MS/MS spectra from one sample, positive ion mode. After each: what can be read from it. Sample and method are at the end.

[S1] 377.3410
55.055 10 [C4H7+] | 57.070 7 [C4H9+] |
67.055 53 [C5H7+] | 69.070 25 [C5H9+] |
71.086 4 | 79.054 4 [C6H7+] |
81.070 86 [C6H9+] | 83.086 21 [C6H11+] |
93.070 6 [C7H9+] | 95.085 100 [C7H11+] |
97.101 19 [C7H13+] | 107.085 7 [C8H11+] |
109.101 55 [C8H13+] | 111.117 9 [C8H15+] |
121.101 8 | 123.117 31 [C9H15+] |
135.117 6 [C10H15+] | 137.132 10 [C10H17+] |
149.132 5 [C11H17+] | 151.148 6 [C11H19+] |
165.163 4 [C12H21+] | 359.368 6
Composition C25H45O2+; not identified further. Class: Fatty Acyls. Confidence 1.00. Retention 536 s.

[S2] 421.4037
55.055 10 [C4H7+] | 57.034 8 [C3H5O+] |
57.070 10 [C4H9+] | 67.054 15 [C5H7+] |
69.070 15 [C5H9+] | 71.086 100 [C5H11+] |
81.070 25 [C6H9+] | 83.049 9 [C5H7O+] |
83.086 16 [C6H11+] | 93.070 11 [C7H9+] |
95.085 34 [C7H11+] | 97.101 16 [C7H13+] |
99.080 73 [C6H11O+] | 107.085 11 [C8H11+] |
109.101 23 [C8H13+] | 121.101 13 |
127.112 15 [C8H15O+] | 135.116 8 [C10H15+] |
151.112 9 [C10H15O+] | 153.127 10 [C10H17O+] |
403.393 27 [C28H51O+] | 421.405 16 [C28H53O2+ precursor]
Composition C28H53O2+; not identified further. Confidence 0.96. Retention 581 s.

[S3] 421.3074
55.055 3 [C4H7+] | 67.055 23 [C5H7+] |
69.070 4 [C5H9+] | 79.054 3 [C6H7+] |
81.070 34 [C6H9+] | 83.086 4 [C6H11+] |
93.070 4 [C7H9+] | 95.085 34 [C7H11+] |
97.101 4 [C7H13+] | 107.085 5 [C8H11+] |
109.101 20 [C8H13+] | 121.101 6 |
123.117 8 [C9H15+] | 133.101 2 [C10H13+] |
135.116 4 [C10H15+] | 137.132 5 [C10H17+] |
149.132 4 [C11H17+] | 151.148 3 [C11H19+] |
163.149 2 [C12H19+] | 171.210 2 [C12H27+] |
333.315 4 [C23H41O+] | 421.306 100 [C27H42NaO2+ precursor]
Composition C27H42NaO2+; not identified further. Another ion of the same compound would help confirm this. Confidence 0.98. Retention 481 s.

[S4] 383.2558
55.055 3 [C4H7+] | 57.070 4 [C4H9+] |
67.054 4 [C5H7+] | 69.070 9 [C5H9+] |
71.086 6 [C5H11+] | 81.070 16 [C6H9+] |
83.086 6 [C6H11+] | 91.054 4 [C7H7+] |
95.086 17 [C7H11+] | 97.101 4 [C7H13+] |
107.086 4 [C8H11+] | 109.101 7 [C8H13+] |
109.120 4 | 118.982 3 |
121.101 7 | 147.117 6 [C11H15+] |
159.117 5 [C12H15+] | 173.133 4 [C13H17+] |
309.277 6 | 339.050 4 |
365.320 11 | 383.255 100 [C23H36NaO3+ precursor]
Composition C23H36NaO3+; not identified further. Another ion of the same compound would help confirm this. Confidence 0.96. Retention 449 s.

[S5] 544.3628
67.055 11 [C5H7+] | 69.070 53 [C5H9+] |
74.024 25 [C2H4NO2+] | 81.070 24 [C6H9+] |
83.086 13 [C6H11+] | 88.040 44 [C3H6NO2+] |
93.070 19 [C7H9+] | 95.086 21 [C7H11+] |
97.101 9 [C7H13+] | 107.086 31 [C8H11+] |
109.101 11 [C8H13+] | 116.034 25 [C4H6NO3+] |
119.086 11 [C9H11+] | 121.101 15 |
134.045 100 [C4H8NO4+] | 145.101 13 [C11H13+] |
157.101 26 [C12H13+] | 171.117 10 [C13H15+] |
173.097 35 [C12H13O+] | 175.112 31 [C12H15O+] |
187.112 11 [C13H15O+] | 377.320 16 [C28H41+]
Composition C32H50NO6+; not identified further. Confidence 0.91. Retention 432 s.

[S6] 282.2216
55.055 8 [C4H7+] | 57.070 25 [C4H9+] |
58.074 6 | 67.055 10 [C5H7+] |
69.070 10 [C5H9+] | 70.073 6 |
71.086 21 [C5H11+] | 72.089 7 |
81.070 22 [C6H9+] | 82.073 10 |
83.086 8 [C6H11+] | 95.085 11 [C7H11+] |
96.089 6 | 97.101 7 [C7H13+] |
107.085 6 [C8H11+] | 109.101 8 [C8H13+] |
123.117 7 [C9H15+] | 124.120 5 |
134.096 8 [C9H12N+] | 141.127 7 |
142.131 7 | 282.221 100 [C20H28N+ precursor]
Composition C20H28N+; not identified further. Confidence 0.99. Retention 491 s.

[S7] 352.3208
57.070 3 [C4H9+] | 60.045 3 [C2H6NO+] |
67.055 9 [C5H7+] | 69.070 7 [C5H9+] |
79.054 4 [C6H7+] | 81.070 13 [C6H9+] |
82.065 6 [C5H8N+] | 83.086 5 [C6H11+] |
93.070 5 [C7H9+] | 95.085 16 [C7H11+] |
97.101 4 [C7H13+] | 107.085 3 [C8H11+] |
109.101 9 [C8H13+] | 121.101 6 |
123.117 4 [C9H15+] | 135.117 4 [C10H15+] |
280.300 11 [C19H38N+] | 292.300 100 [C20H38N+] |
317.283 3 | 334.310 7 [C22H40NO+] |
335.294 12 | 352.319 4 [C22H42NO2+ precursor]
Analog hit: Cer 20:1;O2 | [M+H-H2O]+ | delta +28.0313 | +C2H4. That gives C22H42NO2+. Treat the relationship as a lead only. Retention 457 s.

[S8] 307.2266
55.055 5 [C4H7+] | 67.055 12 [C5H7+] |
69.070 4 [C5H9+] | 71.086 5 [C5H11+] |
81.070 16 [C6H9+] | 83.086 4 [C6H11+] |
93.070 4 [C7H9+] | 95.049 4 [C6H7O+] |
95.086 18 [C7H11+] | 99.080 4 [C6H11O+] |
107.085 5 [C8H11+] | 109.101 9 [C8H13+] |
119.086 4 [C9H11+] | 121.101 4 |
125.096 3 [C8H13O+] | 151.112 9 [C10H15O+] |
163.112 6 [C11H15O+] | 165.127 7 [C11H17O+] |
173.134 3 | 177.127 5 [C12H17O+] |
275.201 10 | 307.227 100 [C19H31O3+ precursor]
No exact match. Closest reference: FA 18:2;O ([M+H-H2O]+ 279.2319), shifted by +27.9949 (+CO). That gives C19H31O3+. Treat the relationship as a lead only. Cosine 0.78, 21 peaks. Retention 425 s.

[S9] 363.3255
61.004 7 | 67.055 53 [C5H7+] |
69.070 21 [C5H9+] | 81.070 100 [C6H9+] |
83.086 19 [C6H11+] | 87.896 8 |
90.977 41 | 95.086 93 [C7H11+] |
97.101 11 [C7H13+] | 109.101 56 [C8H13+] |
121.101 10 | 123.117 41 [C9H15+] |
137.132 8 [C10H17+] | 158.964 19 |
306.990 9 | 334.937 9 |
340.894 9
Composition C24H43O2+; not identified further. Confidence 0.94. Retention 491 s.

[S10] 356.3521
57.070 4 | 62.060 100 [C2H8NO+] |
71.086 4 [C5H11+] | 81.070 3 |
95.085 8 [C7H11+] | 126.154 4 |
148.152 4 | 339.325 13 [C22H43O2+] |
356.352 15 [C22H46NO2+ precursor]
N-acylethanolamine; NAE 20:0; C22H45NO2; [M+H]+. Retention 528 s.

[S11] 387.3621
67.055 19 [C5H7+] | 69.070 17 [C5H9+] |
81.070 84 [C6H9+] | 93.070 32 [C7H9+] |
95.085 100 [C7H11+] | 107.085 38 [C8H11+] |
109.101 63 [C8H13+] | 121.101 59 |
123.117 27 [C9H15+] | 133.101 25 [C10H13+] |
135.117 78 [C10H15+] | 147.117 23 [C11H15+] |
149.132 78 [C11H17+] | 161.132 26 [C12H17+] |
163.148 50 [C12H19+] | 175.148 18 [C13H19+] |
177.127 19 [C12H17O+] | 177.164 22 [C13H21+] |
189.164 23 [C14H21+] | 203.180 20 [C15H23+] |
323.275 25 | 341.284 18
Composition C27H47O+; not identified further. Class: Steroids and steroid derivatives. Confidence 1.00. Retention 500 s.
Ranked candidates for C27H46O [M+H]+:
  CC(CO)CC=CC(C)C1CCC2C3CCC4CCCCC4(C)C3CCC12C (0.11)
  Cholestan-3-One, CC(C)CCCC(C)C1CCC2C3CCC4CC(=O)CCC4(C)C3CCC12C (0.08)
  CCCC(=O)CCC(C)C1CCC2C3CCC4CCCCC4(C)C3CCC12C (0.04)
  none of these (0.77)

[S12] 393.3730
55.055 22 [C4H7+] | 57.070 32 [C4H9+] |
67.055 41 [C5H7+] | 69.070 56 [C5H9+] |
71.086 38 [C5H11+] | 79.054 22 [C6H7+] |
81.070 86 [C6H9+] | 83.086 42 [C6H11+] |
93.070 32 [C7H9+] | 95.049 19 [C6H7O+] |
95.085 100 [C7H11+] | 97.101 28 [C7H13+] |
99.080 30 [C6H11O+] | 107.085 31 [C8H11+] |
109.101 50 [C8H13+] | 119.085 19 [C9H11+] |
121.101 32 | 123.117 24 [C9H15+] |
135.117 21 [C10H15+] | 149.132 30 [C11H17+] |
163.148 19 [C12H19+] | 375.362 58 [C26H47O+]
Composition C26H49O2+; not identified further. Confidence 0.98. Retention 509 s.

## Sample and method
Source given for the study: environmental samples
MS platform: Q Exactive
Sample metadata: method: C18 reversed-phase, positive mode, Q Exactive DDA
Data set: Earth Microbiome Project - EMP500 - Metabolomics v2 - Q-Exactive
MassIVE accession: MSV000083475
